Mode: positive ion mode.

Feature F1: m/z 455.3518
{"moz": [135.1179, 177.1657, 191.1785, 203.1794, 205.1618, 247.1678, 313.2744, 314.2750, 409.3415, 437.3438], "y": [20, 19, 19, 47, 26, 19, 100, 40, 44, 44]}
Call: The ion is C30H47O3+. It comes off at 6.0 min.
Assigned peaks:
  135.1179 = C10H15+
  191.1785 = C14H23+
  203.1794 = C15H23+
  247.1678 = C16H23O2+
  313.2744 = C19H37O3+
  437.3438 = C30H45O2+

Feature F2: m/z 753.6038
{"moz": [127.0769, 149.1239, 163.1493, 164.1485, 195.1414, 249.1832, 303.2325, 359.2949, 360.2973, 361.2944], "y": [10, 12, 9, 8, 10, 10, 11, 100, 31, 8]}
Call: The ion is C48H81O6+. It comes off at 6.1 min.
Assigned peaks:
  163.1493 = C12H19+
  249.1832 = C16H25O2+
  303.2325 = C20H31O2+
  359.2949 = C24H39O2+
  361.2944 = C20H41O5+

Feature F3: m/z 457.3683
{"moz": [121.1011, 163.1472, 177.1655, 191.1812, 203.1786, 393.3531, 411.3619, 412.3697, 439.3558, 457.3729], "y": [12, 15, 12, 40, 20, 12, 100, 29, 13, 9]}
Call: Likely formula C30H48O3 ([M+H]+, ion C30H49O3+). Class: Prenol lipids. It comes off at 7.0 min.
Structure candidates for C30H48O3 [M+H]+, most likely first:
  Oleanolic acid, CC1(C)CCC2(C(=O)O)CCC3(C)C(=CCC4C5(C)CCC(O)C(C)(C)C5CCC43C)C2C1, p=0.13
  Ursolic acid, CC1CCC2(C(=O)O)CCC3(C)C(=CCC4C5(C)CCC(O)C(C)(C)C5CCC43C)C2C1C, p=0.06
  28-oxoallobetulin, CC1(C)CCC23CCC4(C)C(CCC5C6(C)CCC(O)C(C)(C)C6CCC54C)C2C1OC3=O, p=0.04
  not listed, p=0.77
Assigned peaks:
  121.1011 = C9H13+
  163.1472 = C12H19+
  203.1786 = C15H23+
  393.3531 = C29H45+
  411.3619 = C29H47O+
  439.3558 = C30H47O2+
  457.3729 = precursor

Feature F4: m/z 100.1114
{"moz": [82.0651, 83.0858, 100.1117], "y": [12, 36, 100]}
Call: The ion is C6H14N+. It comes off at 9.3 min.
Assigned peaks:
  83.0858 = C6H11+
  100.1117 = precursor

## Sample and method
Organism: Homo sapiens
Mass spectrometer: impact
Study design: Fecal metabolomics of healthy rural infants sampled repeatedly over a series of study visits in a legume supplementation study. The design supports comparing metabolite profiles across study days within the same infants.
This injection: material: feces; time: day 18; clinical group: healthy; extract: ethanol-water (9:1); method: C18 reverse phase, ESI positive, Maxis Impact HD
Title: Malawi Legume Study
